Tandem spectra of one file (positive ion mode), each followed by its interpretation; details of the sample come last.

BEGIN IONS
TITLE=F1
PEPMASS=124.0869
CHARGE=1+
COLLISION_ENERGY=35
42.034 100 C2H4N+ (loss of C4H6N2)
43.018 2
66.034 1
67.018 1
79.054 4
83.060 14 C4H7N2+ (loss of C2H3N)
95.049 3
106.065 2
107.060 2
124.087 43 C6H10N3+ precursor
END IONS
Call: Composition C6H10N3+; not identified further. Estimated probability 1.00. Elutes at 758 s.

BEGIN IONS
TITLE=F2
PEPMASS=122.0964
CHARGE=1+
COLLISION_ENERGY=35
41.038 3 C3H5+ (loss of C5H7N)
42.034 2 C2H4N+ (loss of C6H8)
53.038 6 C4H5+ (loss of C4H7N)
54.034 2 C3H4N+ (loss of C5H8)
65.038 2 C5H5+ (loss of C3H7N)
66.046 1
77.038 1 C6H5+ (loss of C2H7N)
79.054 18 C6H7+ (loss of C2H5N)
81.070 5 C6H9+ (loss of C2H3N)
94.065 1
95.049 3
99.971 1
101.871 1
106.065 3 C7H8N+ (loss of CH4)
107.073 5 C7H9N+•
122.096 100 C8H12N+ precursor
END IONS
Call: Ion C8H12N+, likely [M+H]+ of C8H11N; structure open. Class: Pyridines and derivatives. Estimated probability 0.97. Elutes at 759 s.
Structure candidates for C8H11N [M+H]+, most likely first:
2,4,6-Trimethylpyridine, Cc1cc(C)nc(C)c1 28%
2,3,6-trimethylpyridine, Cc1ccc(C)c(C)n1 15%
none of these 57%

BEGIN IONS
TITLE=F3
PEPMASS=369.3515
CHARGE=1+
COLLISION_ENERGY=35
55.054 30 C4H7+
57.070 23 C4H9+
67.054 38 C5H7+
69.070 46 C5H9+
81.070 99 C6H9+
82.073 26
83.085 33 C6H11+
91.054 52 C7H7+
91.057 17
93.070 35 C7H9+
95.085 90 C7H11+
96.089 39
97.065 17
97.101 24 C7H13+
105.070 41 C8H9+
107.085 31 C8H11+
109.101 90 C8H13+
110.104 32
113.060 16
117.070 19 C9H9+
119.085 36 C9H11+
120.089 18
121.101 42 C9H13+
123.080 32
123.116 32 C9H15+
133.101 35 C10H13+
134.104 28
135.116 56 C10H15+
136.120 27
147.116 100 C11H15+
148.120 59
149.132 25 C11H17+
161.132 67 C12H17+
162.135 53
175.148 24 C13H19+ (loss of C14H26)
176.151 20
END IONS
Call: Ion formula probably C27H45+. Estimated probability 0.87. Elutes at 759 s.

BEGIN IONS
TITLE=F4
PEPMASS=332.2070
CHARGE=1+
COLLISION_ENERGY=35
55.054 28 C4H7+
59.049 16 C3H7O+
79.054 16 C6H7+
81.070 38 C6H9+
93.070 19 C7H9+
95.085 31 C7H11+
97.064 66 C6H9O+
99.044 35 C5H7O2+
99.080 22 C6H11O+
101.060 43 C5H9O2+
105.069 15 C8H9+
107.085 25 C8H11+
109.064 100 C7H9O+
111.044 60 C6H7O2+
111.080 45 C7H11O+
113.059 44 C6H9O2+
115.075 20 C6H11O2+
119.086 18 C9H11+
121.101 35 C9H13+
123.080 90 C8H11O+
123.117 19 C9H15+
125.096 26 C8H13O+
127.075 33 C7H11O2+
133.101 17 C10H13+ (loss of C6H17NO6)
137.096 15 C9H13O+ (loss of C7H17NO5)
139.112 16 C9H15O+ (loss of C7H15NO5)
149.096 36 C10H13O+ (loss of C6H17NO5)
167.106 24 C10H15O2+ (loss of C6H15NO4)
169.085 89 C9H13O3+ (loss of C7H17NO3)
173.096 23 C12H13O+ (loss of C4H17NO5)
174.179 15
191.106 22
209.118 19
220.099 14
270.076 14
289.202 15
END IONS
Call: Composition C16H30NO6+; not identified further. Estimated probability 0.94. Elutes at 760 s.

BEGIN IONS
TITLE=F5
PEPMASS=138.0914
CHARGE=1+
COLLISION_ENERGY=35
41.038 5 C3H5+ (loss of C5H7NO)
42.034 6 C2H4N+ (loss of C6H8O)
43.018 14 C2H3O+ (loss of C6H9N)
44.021 2
53.038 3 C4H5+ (loss of C4H7NO)
55.054 2 C4H7+ (loss of C4H5NO)
56.049 5 C3H6N+ (loss of C5H6O)
67.054 6 C5H7+ (loss of C3H5NO)
68.057 2
70.065 1
77.038 4 C6H5+ (loss of C2H7NO)
79.054 10 C6H7+ (loss of C2H5NO)
80.049 4 C5H6N+ (loss of C3H6O)
82.065 2 C5H8N+ (loss of C3H4O)
84.044 2 C4H6NO+ (loss of C4H6)
91.054 4 C7H7+ (loss of CH5NO)
93.069 10 C7H9+ (loss of CH3NO)
94.065 6 C6H8N+ (loss of C2H4O)
95.049 6 C6H7O+ (loss of C2H5N)
95.073 6
95.085 2 C7H11+ (loss of HNCO)
96.081 2 C6H10N+ (loss of C2H2O)
96.088 1
97.065 4 C6H9O+ (loss of C2H3N)
103.053 2
106.065 3 C7H8N+ (loss of CH4O)
108.080 6 C7H10N+ (loss of CH2O)
110.060 2 C6H8NO+ (loss of C2H4)
110.096 3 C7H12N+ (loss of CO)
112.959 1
120.080 9 C8H10N+ (loss of H2O)
121.088 39 C8H11N+•
123.067 3
133.039 1
133.853 1
138.091 100 C8H12NO+ precursor
END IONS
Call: Composition C8H12NO+; not identified further. Estimated probability 1.00. Elutes at 760 s.
Structure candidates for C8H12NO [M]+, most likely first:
1-hydroxy-2,4,6-trimethylpyridin-1-ium, Cc1cc(C)[n+](O)c(C)c1 12%
1-hydroxy-2,3,6-trimethylpyridin-1-ium, Cc1ccc(C)[n+](O)c1C 8%
1-hydroxy-3,4,5-trimethylpyridin-1-ium, Cc1c[n+](O)cc(C)c1C 7%
1-hydroxy-2,4,5-trimethylpyridin-1-ium, Cc1cc(C)[n+](O)cc1C 3%
1-hydroxy-2,3,5-trimethylpyridin-1-ium, Cc1cc(C)c(C)[n+](O)c1 3%
none of these 67%

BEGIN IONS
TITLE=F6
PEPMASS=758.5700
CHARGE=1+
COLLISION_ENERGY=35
86.096 12 C5H12N+
89.059 2
98.984 1
125.000 7 C2H6O4P+
184.073 100 C5H15NO4P+
253.105 1
299.062 2
758.571 5 C42H81NO8P+ precursor
END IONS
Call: phosphatidylcholine; PC 34:2; C42H80NO8P; [M+H]+. Only the total of carbons and double bonds is known. Elutes at 760 s.

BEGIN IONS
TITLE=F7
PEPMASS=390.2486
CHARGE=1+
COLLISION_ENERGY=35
55.054 22 C4H7+
57.033 13 C3H5O+
59.049 12 C3H7O+
69.070 14 C5H9+
81.070 22 C6H9+
83.049 13 C5H7O+
83.085 17 C6H11+
85.028 13 C4H5O2+
93.070 20 C7H9+
95.049 13 C6H7O+
95.085 40 C7H11+
97.064 73 C6H9O+
99.044 43 C5H7O2+
99.080 12 C6H11O+
101.059 32 C5H9O2+
107.085 25 C8H11+
109.064 70 C7H9O+
109.101 26 C8H13+
111.044 35 C6H7O2+
111.080 43 C7H11O+
113.059 56 C6H9O2+
115.075 24 C6H11O2+
121.101 49 C9H13+
123.080 85 C8H11O+
123.117 14 C9H15+
125.059 21 C7H9O2+
125.096 15 C8H13O+
127.075 20 C7H11O2+
135.117 13 C10H15+
137.096 15 C9H13O+
139.075 18 C8H11O2+
151.075 19 C9H11O2+
153.091 15 C9H13O2+
167.106 15 C10H15O2+
169.086 100 C9H13O3+
183.101 15 C10H15O3+
END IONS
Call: Ion formula probably C19H36NO7+. Estimated probability 0.80. Elutes at 760 s.

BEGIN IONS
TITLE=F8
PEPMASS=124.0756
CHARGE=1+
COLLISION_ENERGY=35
42.034 100 C2H4N+ (loss of C5H6O)
43.018 2
66.034 1
67.018 1
79.054 4 C6H7+ (loss of CH3NO)
83.060 11
95.049 2
106.065 2
107.060 2
124.075 18 C7H10NO+ precursor
END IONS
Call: Ion C7H10NO+, likely [M+H]+ of C7H9NO; structure open. Estimated probability 0.98. Elutes at 760 s.
Structure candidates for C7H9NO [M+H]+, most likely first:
4,6-dimethyl-1H-pyridin-2-one, Cc1cc(C)[nH]c(=O)c1 18%
2-Amino-4-methylphenol, Cc1ccc(O)c(N)c1 8%
2,6-dimethyl-1H-pyridin-4-one, Cc1cc(=O)cc(C)[nH]1 7%
none of these 67%

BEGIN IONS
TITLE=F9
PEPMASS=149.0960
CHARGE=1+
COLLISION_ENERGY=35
41.038 23 C3H5+ (loss of C7H8O)
43.018 12 C2H3O+ (loss of C8H10)
55.054 8 C4H7+ (loss of C6H6O)
65.038 11 C5H5+ (loss of C5H8O)
67.029 3
67.054 6 C5H7+ (loss of C5H6O)
69.070 6 C5H9+ (loss of C5H4O)
77.038 16 C6H5+ (loss of C4H8O)
78.046 8
79.054 24 C6H7+ (loss of C4H6O)
81.070 7 C6H9+ (loss of C4H4O)
82.045 2
91.054 82 C7H7+ (loss of C3H6O)
93.070 33 C7H9+ (loss of C3H4O)
94.041 14 C6H6O+•
95.049 24 C6H7O+ (loss of C4H6)
95.085 4 C7H11+ (loss of C3H2O)
103.054 3
105.044 4
105.070 16 C8H9+ (loss of C2H4O)
106.073 4
107.085 16 C8H11+ (loss of C2H2O)
109.064 32 C7H9O+ (loss of C3H4)
116.062 4
118.858 3
121.064 100 C8H9O+ (loss of C2H4)
121.101 11 C9H13+ (loss of CO)
134.072 6
146.069 3
149.096 55 C10H13O+ precursor
END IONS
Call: Composition C10H13O+; not identified further. Possibly formed in the source. Estimated probability 1.00. Elutes at 760 s.

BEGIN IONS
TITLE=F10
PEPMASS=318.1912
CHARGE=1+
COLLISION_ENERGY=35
55.054 13 C4H7+
57.033 12 C3H5O+
59.049 11 C3H7O+
67.054 7 C5H7+
69.070 13 C5H9+
73.065 8 C4H9O+
79.054 6 C6H7+
81.070 10 C6H9+
93.070 6 C7H9+
95.049 6 C6H7O+
95.085 27 C7H11+
97.064 100 C6H9O+
97.101 7 C7H13+
99.044 81 C5H7O2+
99.080 5 C6H11O+
101.059 48 C5H9O2+
107.085 8 C8H11+
109.064 33 C7H9O+
109.101 22 C8H13+
111.044 9 C6H7O2+
111.080 10 C7H11O+
113.059 16 C6H9O2+
115.075 41 C6H11O2+
119.085 7 C9H11+ (loss of C6H17NO6)
121.101 8 C9H13+ (loss of C6H15NO6)
123.080 35 C8H11O+ (loss of C7H17NO5)
125.059 8 C7H9O2+ (loss of C8H19NO4)
127.075 7 C7H11O2+ (loss of C8H17NO4)
137.096 15 C9H13O+ (loss of C6H15NO5)
147.080 7 C10H11O+ (loss of C5H17NO5)
155.106 11 C9H15O2+ (loss of C6H13NO4)
157.085 7 C8H13O3+ (loss of C7H15NO3)
165.090 12 C10H13O2+ (loss of C5H15NO4)
169.085 18 C9H13O3+ (loss of C6H15NO3)
179.106 7
183.101 6 C10H15O3+ (loss of C5H13NO3)
END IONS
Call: Composition C15H28NO6+; not identified further. Estimated probability 0.98. Elutes at 761 s.

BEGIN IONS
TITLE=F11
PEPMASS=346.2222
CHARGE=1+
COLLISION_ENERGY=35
55.054 24 C4H7+
67.054 15 C5H7+
69.070 19 C5H9+
71.049 16 C4H7O+
81.070 31 C6H9+
83.085 26 C6H11+
85.065 20 C5H9O+
93.070 28 C7H9+
95.085 48 C7H11+
97.064 100 C6H9O+
99.044 40 C5H7O2+
101.059 55 C5H9O2+
107.085 33 C8H11+
109.064 28 C7H9O+
109.101 29 C8H13+
111.044 35 C6H7O2+
111.080 57 C7H11O+
113.059 77 C6H9O2+
115.075 34 C6H11O2+
121.101 43 C9H13+
123.080 81 C8H11O+
123.117 18 C9H15+
125.059 30 C7H9O2+
125.096 21 C8H13O+
127.075 22 C7H11O2+
133.101 17 C10H13+
137.096 26 C9H13O+
139.075 25 C8H11O2+
148.836 15
149.096 16 C10H13O+ (loss of C7H19NO5)
153.054 18 C8H9O3+ (loss of C9H23NO3)
167.070 16 C9H11O3+ (loss of C8H21NO3)
169.086 36 C9H13O3+ (loss of C8H19NO3)
171.101 15 C9H15O3+ (loss of C8H17NO3)
178.968 15
302.828 16
END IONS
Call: Composition C17H32NO6+; not identified further. Estimated probability 0.96. Elutes at 761 s.

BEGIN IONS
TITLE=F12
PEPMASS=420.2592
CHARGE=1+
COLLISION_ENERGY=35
55.054 11 C4H7+
57.033 11 C3H5O+
59.049 10 C3H7O+
67.054 9 C5H7+
69.070 18 C5H9+
71.049 11 C4H7O+
79.054 10 C6H7+
81.070 13 C6H9+
83.049 10 C5H7O+
83.085 11 C6H11+
93.070 13 C7H9+
95.085 36 C7H11+
97.064 100 C6H9O+
97.101 12 C7H13+
99.044 44 C5H7O2+
99.080 13 C6H11O+
101.059 38 C5H9O2+
107.085 15 C8H11+
109.064 29 C7H9O+
109.101 23 C8H13+
111.044 12 C6H7O2+
111.080 33 C7H11O+
113.059 43 C6H9O2+
115.075 57 C6H11O2+
121.101 22 C9H13+
123.080 50 C8H11O+
125.096 13 C8H13O+
127.075 11 C7H11O2+
135.044 14 C8H7O2+
137.096 17 C9H13O+
139.075 16 C8H11O2+
141.091 11 C8H13O2+
155.106 15 C9H15O2+
169.086 21 C9H13O3+
171.137 12 C10H19O2+
183.101 10 C10H15O3+
END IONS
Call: Composition C20H38NO8+; not identified further. Estimated probability 0.94. Elutes at 761 s.

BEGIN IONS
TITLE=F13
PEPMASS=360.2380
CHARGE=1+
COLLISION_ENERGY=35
55.054 26 C4H7+
69.070 25 C5H9+
79.054 15 C6H7+
81.070 33 C6H9+
83.049 16 C5H7O+
83.085 20 C6H11+
93.070 15 C7H9+
95.085 63 C7H11+
97.064 100 C6H9O+
99.044 70 C5H7O2+
99.080 16 C6H11O+
101.059 33 C5H9O2+
107.085 16 C8H11+
109.064 65 C7H9O+
109.101 48 C8H13+
111.044 22 C6H7O2+
111.080 32 C7H11O+
113.059 37 C6H9O2+
115.075 61 C6H11O2+
119.085 20 C9H11+
121.101 34 C9H13+
123.080 82 C8H11O+
123.117 17 C9H15+
125.059 20 C7H9O2+
125.096 19 C8H13O+
135.080 18 C9H11O+
135.117 14 C10H15+
137.096 41 C9H13O+
139.075 23 C8H11O2+
141.091 17 C8H13O2+
153.091 14 C9H13O2+
161.096 15 C11H13O+ (loss of C7H21NO5)
167.106 17 C10H15O2+ (loss of C8H19NO4)
169.086 35 C9H13O3+ (loss of C9H21NO3)
179.107 17 C11H15O2+ (loss of C7H19NO4)
327.004 14
END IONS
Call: Composition C18H34NO6+; not identified further. Estimated probability 0.94. Elutes at 761 s.

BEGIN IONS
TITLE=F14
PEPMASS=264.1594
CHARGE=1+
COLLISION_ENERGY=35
70.065 5 C4H8N+ (loss of C11H14O3)
88.075 39 C4H10NO+ (loss of C11H12O2)
91.054 1
109.064 6 C7H9O+ (loss of C8H13NO2)
114.091 1
121.064 23 C8H9O+ (loss of C7H13NO2)
128.107 25 C7H14NO+ (loss of C8H8O2)
149.096 100 C10H13O+ (loss of C5H9NO2)
159.080 1
177.091 4
264.159 14 C15H22NO3+ precursor
END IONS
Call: Composition C15H22NO3+; not identified further. Estimated probability 1.00. Elutes at 761 s.

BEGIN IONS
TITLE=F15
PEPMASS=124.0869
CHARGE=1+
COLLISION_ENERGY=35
42.034 100 C2H4N+ (loss of C4H6N2)
43.018 3
55.054 1
66.034 2
67.018 1
77.038 1
79.054 4
83.060 11 C4H7N2+ (loss of C2H3N)
95.049 2
106.065 2
107.060 1
124.087 34 C6H10N3+ precursor
END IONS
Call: Composition C6H10N3+; not identified further. Estimated probability 0.98. Elutes at 762 s.

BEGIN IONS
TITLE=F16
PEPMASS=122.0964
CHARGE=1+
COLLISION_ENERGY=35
41.038 3 C3H5+ (loss of C5H7N)
42.034 2 C2H4N+ (loss of C6H8)
53.038 7 C4H5+ (loss of C4H7N)
55.054 1
64.910 1
65.038 1 C5H5+ (loss of C3H7N)
66.046 1
77.038 2 C6H5+ (loss of C2H7N)
79.054 21 C6H7+ (loss of C2H5N)
81.070 6 C6H9+ (loss of C2H3N)
91.054 1 C7H7+ (loss of CH5N)
92.928 1
95.049 2
106.065 3 C7H8N+ (loss of CH4)
106.073 1
107.073 5 C7H9N+•
111.104 1
122.096 100 C8H12N+ precursor
END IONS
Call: Ion C8H12N+, likely [M+H]+ of C8H11N; structure open. Estimated probability 0.96. Elutes at 762 s.
Structure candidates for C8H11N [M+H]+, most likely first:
2,4,6-Trimethylpyridine, Cc1cc(C)nc(C)c1 28%
2,3,6-trimethylpyridine, Cc1ccc(C)c(C)n1 15%
none of these 57%

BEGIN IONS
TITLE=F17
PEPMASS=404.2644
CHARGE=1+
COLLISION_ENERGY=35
55.054 18 C4H7+
57.033 9 C3H5O+
59.049 13 C3H7O+
69.070 21 C5H9+
74.096 13
81.070 12 C6H9+
83.085 10 C6H11+
85.028 10 C4H5O2+
93.070 15 C7H9+
95.085 33 C7H11+
97.064 100 C6H9O+
99.044 50 C5H7O2+
99.080 13 C6H11O+
101.059 36 C5H9O2+
107.085 11 C8H11+
109.064 40 C7H9O+
109.101 30 C8H13+
111.044 18 C6H7O2+
111.080 28 C7H11O+
113.059 37 C6H9O2+
115.075 52 C6H11O2+
119.085 15 C9H11+
121.101 28 C9H13+
123.080 68 C8H11O+
123.116 11 C9H15+
125.059 14 C7H9O2+
125.096 11 C8H13O+
135.044 11 C8H7O2+
137.096 26 C9H13O+
139.075 16 C8H11O2+
155.107 9 C9H15O2+
165.091 10 C10H13O2+
169.085 29 C9H13O3+
179.106 13 C11H15O2+
183.101 20 C10H15O3+
296.081 10
END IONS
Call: Ion formula probably C20H38NO7+. Estimated probability 0.80. Elutes at 763 s.

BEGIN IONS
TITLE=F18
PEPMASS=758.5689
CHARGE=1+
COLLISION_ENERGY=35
73.047 1
86.096 13 C5H12N+
89.059 2
125.000 8 C2H6O4P+
184.073 100 C5H15NO4P+
253.105 1
299.062 2
758.571 4 C42H81NO8P+ precursor
END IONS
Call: [M+H]+ of PC 34:2, C42H80NO8P (rule-based lipid annotation). Sum composition; the individual chains are not resolved. Elutes at 763 s.

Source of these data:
Organism or sample type: Homo sapiens
Instrument: Thermo Orbitrap Fusion Lumos Tribrid
Treatment: CD19 CAR T cell therapy
Method: reversed-phase positive
Material: bone marrow serum
Time: day 28 after CAR T infusion
Clinical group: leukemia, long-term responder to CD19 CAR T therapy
Sample metadata: sample source: Bone marrow serum
Dataset: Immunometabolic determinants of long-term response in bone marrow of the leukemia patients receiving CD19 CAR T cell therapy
